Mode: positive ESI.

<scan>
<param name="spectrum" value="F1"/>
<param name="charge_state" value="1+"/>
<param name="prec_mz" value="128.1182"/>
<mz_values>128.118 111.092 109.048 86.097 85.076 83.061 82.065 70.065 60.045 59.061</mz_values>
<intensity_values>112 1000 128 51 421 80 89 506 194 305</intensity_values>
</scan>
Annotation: The ion is C6H14N3+. Confidence 1.00. RT 6.9 min.
Assigned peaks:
- 128.118 C6H14N3+ (precursor)
- 111.092 C6H11N2+
- 86.097 C5H12N+
- 85.076 C4H9N2+
- 83.061 C4H7N2+
- 82.065 C5H8N+
- 70.065 C4H8N+
- 59.061 C2H7N2+
Structure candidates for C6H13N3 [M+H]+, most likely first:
- 2-(2-methyl-4,5-dihydroimidazol-1-yl)ethanamine, CC1=NCCN1CCN 10%
- not listed 90%

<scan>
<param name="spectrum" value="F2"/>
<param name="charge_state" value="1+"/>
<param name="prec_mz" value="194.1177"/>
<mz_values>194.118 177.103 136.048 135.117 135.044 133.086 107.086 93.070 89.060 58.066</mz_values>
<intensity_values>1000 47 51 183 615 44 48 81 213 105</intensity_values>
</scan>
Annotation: The ion is C11H16NO2+. Confidence 1.00. RT 6.5 min.
Assigned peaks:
- 194.118 C11H16NO2+ (precursor)
- 135.117 C10H15+
- 135.044 C8H7O2+
- 107.086 C8H11+
- 93.070 C7H9+
- 58.066 C3H8N+
Structure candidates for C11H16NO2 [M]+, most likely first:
- (4-carboxyphenyl)methyl-trimethylazanium, C[N+](C)(C)Cc1ccc(C(=O)O)cc1 15%
- not listed 85%

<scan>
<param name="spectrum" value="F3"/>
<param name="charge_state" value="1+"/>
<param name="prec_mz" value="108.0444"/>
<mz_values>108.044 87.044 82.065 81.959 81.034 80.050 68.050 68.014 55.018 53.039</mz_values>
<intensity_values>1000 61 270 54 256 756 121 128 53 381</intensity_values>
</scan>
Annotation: The ion is C6H6NO+. Confidence 0.99. RT 6.5 min.
Assigned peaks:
- 108.044 C6H6NO+ (precursor)
- 81.034 C5H5O+
- 80.050 C5H6N+
- 68.014 C3H2NO+
- 55.018 C3H3O+
- 53.039 C4H5+
Structure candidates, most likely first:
- 3-amino-4-hydroxycyclohexa-2,5-dien-1-one, NC1=CC(=O)C=CC1O as [M+H-H2O]+ 9%
- Pyridine-3-carbaldehyde, O=Cc1cccnc1 as [M+H]+ 5%
- not listed 86%

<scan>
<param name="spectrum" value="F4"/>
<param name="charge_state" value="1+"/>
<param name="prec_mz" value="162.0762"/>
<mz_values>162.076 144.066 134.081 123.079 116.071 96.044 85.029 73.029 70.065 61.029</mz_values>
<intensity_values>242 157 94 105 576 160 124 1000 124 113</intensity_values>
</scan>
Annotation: The ion is C6H12NO4+. Confidence 1.00. RT 6.9 min.
Assigned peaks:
- 162.076 C6H12NO4+ (precursor)
- 144.066 C6H10NO3+
- 134.081 C5H12NO3+
- 116.071 C5H10NO2+
- 96.044 C5H6NO+
- 85.029 C4H5O2+
- 73.029 C3H5O2+
- 70.065 C4H8N+
- 61.029 C2H5O2+

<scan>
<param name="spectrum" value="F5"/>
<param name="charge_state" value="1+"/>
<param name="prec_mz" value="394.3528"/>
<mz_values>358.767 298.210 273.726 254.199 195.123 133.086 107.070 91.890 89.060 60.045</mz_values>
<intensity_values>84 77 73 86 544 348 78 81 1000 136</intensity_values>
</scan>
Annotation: C21H48NO5+; most likely C21H44O5 as [M+NH4]+. No structure assigned. Confidence 0.93. RT 7.0 min.
Assigned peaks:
- 195.123 C8H19O5+
- 107.070 C4H11O3+
Structure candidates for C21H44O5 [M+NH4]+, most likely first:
- 2-[2-[2-(2-tridecoxyethoxy)ethoxy]ethoxy]ethanol, CCCCCCCCCCCCCOCCOCCOCCOCCO 13%
- 2-[2-[2-(2-tridecan-7-yloxyethoxy)ethoxy]ethoxy]ethanol, CCCCCCC(CCCCCC)OCCOCCOCCOCCO 6%
- CCCCCCCCCCCC(C)OCCOCCOCCOCCO (in silico) 4%
- not listed 77%

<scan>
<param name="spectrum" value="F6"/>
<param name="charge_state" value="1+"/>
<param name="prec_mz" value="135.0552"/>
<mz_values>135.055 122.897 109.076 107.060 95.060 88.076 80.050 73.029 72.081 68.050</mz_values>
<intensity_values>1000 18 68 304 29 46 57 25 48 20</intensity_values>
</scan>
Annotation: The ion is C7H7N2O+. Confidence 1.00. RT 6.9 min.
Assigned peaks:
- 135.055 C7H7N2O+ (precursor)
- 107.060 C6H7N2+
- 80.050 C5H6N+
- 68.050 C4H6N+

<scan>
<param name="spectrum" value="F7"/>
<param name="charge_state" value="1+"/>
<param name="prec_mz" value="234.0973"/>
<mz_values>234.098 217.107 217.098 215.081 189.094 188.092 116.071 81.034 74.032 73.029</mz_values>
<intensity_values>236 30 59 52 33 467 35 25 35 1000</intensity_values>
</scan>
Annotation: The ion is C9H16NO6+. Confidence 0.99. RT 6.8 min.
Assigned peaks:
- 234.098 C9H16NO6+ (precursor)
- 188.092 C8H14NO4+
- 73.029 C3H5O2+
Structure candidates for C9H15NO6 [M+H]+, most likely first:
- 2-[bis(2-formyloxyethyl)amino]ethyl formate, O=COCCN(CCOC=O)CCOC=O 42%
- 3-[bis(2-formyloxyethyl)amino]propanoic acid, O=COCCN(CCOC=O)CCC(=O)O 5%
- 3-[bis(2-carboxyethyl)amino]propanoic acid, O=C(O)CCN(CCC(=O)O)CCC(=O)O 4%
- not listed 49%

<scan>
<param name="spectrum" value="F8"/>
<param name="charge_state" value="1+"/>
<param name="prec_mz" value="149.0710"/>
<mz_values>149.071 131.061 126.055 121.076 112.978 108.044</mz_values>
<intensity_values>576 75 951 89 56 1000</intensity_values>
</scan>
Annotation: The ion is C8H9N2O+. Confidence 0.96. RT 6.7 min.
Assigned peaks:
- 149.071 C8H9N2O+ (precursor)
- 131.061 C8H7N2+
- 121.076 C7H9N2+
- 108.044 C6H6NO+

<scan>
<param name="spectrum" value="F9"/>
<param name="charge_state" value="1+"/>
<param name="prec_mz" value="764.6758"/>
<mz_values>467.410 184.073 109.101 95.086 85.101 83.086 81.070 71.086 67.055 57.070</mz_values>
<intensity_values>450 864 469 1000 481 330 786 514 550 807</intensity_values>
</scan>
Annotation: Level 4: C47H90NO6+. RT 6.9 min.
Assigned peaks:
- 467.410 C29H55O4+
- 184.073 C9H12O4+•
- 109.101 C8H13+
- 95.086 C7H11+
- 85.101 C6H13+
- 83.086 C6H11+
- 81.070 C6H9+
- 71.086 C5H11+
- 67.055 C5H7+
- 57.070 C4H9+

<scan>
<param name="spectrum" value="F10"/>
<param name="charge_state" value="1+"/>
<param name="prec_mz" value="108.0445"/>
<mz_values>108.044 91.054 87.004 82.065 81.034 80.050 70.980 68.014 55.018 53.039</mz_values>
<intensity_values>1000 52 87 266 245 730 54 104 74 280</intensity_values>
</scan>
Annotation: The ion is C6H6NO+. Confidence 0.99. RT 6.3 min.
Assigned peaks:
- 108.044 C6H6NO+ (precursor)
- 81.034 C5H5O+
- 80.050 C5H6N+
- 68.014 C3H2NO+
- 55.018 C3H3O+
- 53.039 C4H5+
Structure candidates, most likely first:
- 3-amino-4-hydroxycyclohexa-2,5-dien-1-one, NC1=CC(=O)C=CC1O as [M+H-H2O]+ 9%
- Pyridine-3-carbaldehyde, O=Cc1cccnc1 as [M+H]+ 5%
- not listed 86%

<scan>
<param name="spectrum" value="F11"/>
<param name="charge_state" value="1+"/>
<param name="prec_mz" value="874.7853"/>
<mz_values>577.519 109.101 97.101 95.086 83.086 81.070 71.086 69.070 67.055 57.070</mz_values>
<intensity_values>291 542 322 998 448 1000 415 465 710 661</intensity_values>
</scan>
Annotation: Lipid: TG 52:3 (C55H100O6, [M+NH4]+). Sum composition; the individual chains are not resolved. RT 6.8 min.
Assigned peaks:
- 577.519 C37H69O4+
- 109.101 C8H13+
- 97.101 C7H13+
- 95.086 C7H11+
- 83.086 C6H11+
- 81.070 C6H9+
- 71.086 C5H11+
- 69.070 C5H9+
- 67.055 C5H7+
- 57.070 C4H9+

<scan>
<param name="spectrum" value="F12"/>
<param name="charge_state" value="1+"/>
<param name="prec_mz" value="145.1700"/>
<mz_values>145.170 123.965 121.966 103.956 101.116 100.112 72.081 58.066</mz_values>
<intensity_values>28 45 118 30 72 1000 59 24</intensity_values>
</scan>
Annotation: C8H21N2+; most likely C8H20N2 as [M+H]+. No structure assigned. Confidence 0.91. RT 6.5 min.
Assigned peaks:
- 145.170 C8H21N2+ (precursor)
- 100.112 C6H14N+
- 72.081 C4H10N+
Structure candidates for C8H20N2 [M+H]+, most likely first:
- N,N'-diethylbutane-1,4-diamine, CCNCCCCNCC 32%
- not listed 68%

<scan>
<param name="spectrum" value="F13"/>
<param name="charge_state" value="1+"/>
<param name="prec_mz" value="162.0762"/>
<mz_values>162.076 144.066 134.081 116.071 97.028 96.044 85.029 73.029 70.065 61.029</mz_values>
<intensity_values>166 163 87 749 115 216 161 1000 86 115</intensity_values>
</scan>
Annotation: The ion is C6H12NO4+. Confidence 1.00. RT 6.7 min.
Assigned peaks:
- 162.076 C6H12NO4+ (precursor)
- 144.066 C6H10NO3+
- 134.081 C5H12NO3+
- 116.071 C5H10NO2+
- 97.028 C5H5O2+
- 96.044 C5H6NO+
- 85.029 C4H5O2+
- 73.029 C3H5O2+
- 70.065 C4H8N+
- 61.029 C2H5O2+

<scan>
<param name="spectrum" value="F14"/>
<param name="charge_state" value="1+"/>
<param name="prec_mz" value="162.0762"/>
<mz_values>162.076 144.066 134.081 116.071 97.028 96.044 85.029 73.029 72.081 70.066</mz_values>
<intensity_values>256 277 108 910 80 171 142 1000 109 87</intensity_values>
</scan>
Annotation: The ion is C6H12NO4+. Confidence 1.00. RT 6.5 min.
Assigned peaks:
- 162.076 C6H12NO4+ (precursor)
- 144.066 C6H10NO3+
- 134.081 C5H12NO3+
- 116.071 C5H10NO2+
- 97.028 C5H5O2+
- 96.044 C5H6NO+
- 85.029 C4H5O2+
- 73.029 C3H5O2+
- 72.081 C4H10N+
- 70.066 C4H8N+

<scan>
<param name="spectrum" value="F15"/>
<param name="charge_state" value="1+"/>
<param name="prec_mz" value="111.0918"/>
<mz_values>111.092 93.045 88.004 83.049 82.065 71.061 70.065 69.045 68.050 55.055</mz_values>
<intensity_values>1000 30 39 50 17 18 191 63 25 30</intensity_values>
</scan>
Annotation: The ion is C6H11N2+. Confidence 1.00. RT 6.8 min.
Assigned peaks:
- 111.092 C6H11N2+ (precursor)
- 82.065 C5H8N+
- 71.061 C3H7N2+
- 70.065 C4H8N+
- 69.045 C3H5N2+
- 68.050 C4H6N+
- 55.055 C4H7+

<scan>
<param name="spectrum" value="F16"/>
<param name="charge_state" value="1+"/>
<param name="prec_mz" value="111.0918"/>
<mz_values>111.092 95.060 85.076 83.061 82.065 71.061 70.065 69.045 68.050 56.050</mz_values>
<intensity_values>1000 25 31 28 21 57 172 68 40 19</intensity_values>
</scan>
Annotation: The ion is C6H11N2+. Confidence 1.00. RT 7.0 min.
Assigned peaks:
- 111.092 C6H11N2+ (precursor)
- 95.060 C5H7N2+
- 85.076 C4H9N2+
- 83.061 C4H7N2+
- 82.065 C5H8N+
- 71.061 C3H7N2+
- 70.065 C4H8N+
- 69.045 C3H5N2+
- 68.050 C4H6N+
- 56.050 C3H6N+

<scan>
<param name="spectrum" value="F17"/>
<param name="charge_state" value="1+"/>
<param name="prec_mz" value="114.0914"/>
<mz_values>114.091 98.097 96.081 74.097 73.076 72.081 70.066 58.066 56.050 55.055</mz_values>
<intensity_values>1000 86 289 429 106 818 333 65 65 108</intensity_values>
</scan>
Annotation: The ion is C6H12NO+. Confidence 1.00. RT 6.6 min.
Assigned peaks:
- 114.091 C6H12NO+ (precursor)
- 96.081 C6H10N+
- 72.081 C4H10N+
- 70.066 C4H8N+
- 58.066 C3H8N+
- 56.050 C3H6N+
- 55.055 C4H7+

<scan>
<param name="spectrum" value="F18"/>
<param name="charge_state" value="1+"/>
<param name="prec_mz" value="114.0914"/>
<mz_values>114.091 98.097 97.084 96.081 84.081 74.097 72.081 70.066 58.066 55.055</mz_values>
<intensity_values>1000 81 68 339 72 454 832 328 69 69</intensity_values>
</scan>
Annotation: The ion is C6H12NO+. Confidence 1.00. RT 6.5 min.
Assigned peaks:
- 114.091 C6H12NO+ (precursor)
- 96.081 C6H10N+
- 84.081 C5H10N+
- 72.081 C4H10N+
- 70.066 C4H8N+
- 58.066 C3H8N+
- 55.055 C4H7+

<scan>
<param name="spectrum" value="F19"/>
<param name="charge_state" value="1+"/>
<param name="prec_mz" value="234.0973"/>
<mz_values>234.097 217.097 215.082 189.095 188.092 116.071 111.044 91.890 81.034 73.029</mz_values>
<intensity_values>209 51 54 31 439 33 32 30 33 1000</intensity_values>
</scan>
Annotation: The ion is C9H16NO6+. Confidence 0.99. RT 6.9 min.
Assigned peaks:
- 234.097 C9H16NO6+ (precursor)
- 188.092 C8H14NO4+
- 73.029 C3H5O2+
Structure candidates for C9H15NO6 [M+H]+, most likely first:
- 2-[bis(2-formyloxyethyl)amino]ethyl formate, O=COCCN(CCOC=O)CCOC=O 42%
- 3-[bis(2-formyloxyethyl)amino]propanoic acid, O=COCCN(CCOC=O)CCC(=O)O 5%
- 3-[bis(2-carboxyethyl)amino]propanoic acid, O=C(O)CCN(CCC(=O)O)CCC(=O)O 4%
- not listed 49%

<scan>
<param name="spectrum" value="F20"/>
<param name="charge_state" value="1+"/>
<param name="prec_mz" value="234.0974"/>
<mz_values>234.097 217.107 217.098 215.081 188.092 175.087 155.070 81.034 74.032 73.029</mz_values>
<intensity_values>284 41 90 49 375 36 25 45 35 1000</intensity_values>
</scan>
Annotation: The ion is C9H16NO6+. Confidence 0.99. RT 6.4 min.
Assigned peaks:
- 234.097 C9H16NO6+ (precursor)
- 188.092 C8H14NO4+
- 81.034 C5H5O+
- 73.029 C3H5O2+
Structure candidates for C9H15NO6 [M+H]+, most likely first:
- 2-[bis(2-formyloxyethyl)amino]ethyl formate, O=COCCN(CCOC=O)CCOC=O 42%
- 3-[bis(2-formyloxyethyl)amino]propanoic acid, O=COCCN(CCOC=O)CCC(=O)O 5%
- 3-[bis(2-carboxyethyl)amino]propanoic acid, O=C(O)CCN(CCC(=O)O)CCC(=O)O 4%
- not listed 49%

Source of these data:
MS platform: Q Exactive
Method: solvent blank
Run type: blank
Tags: Human milk, Breastmilk
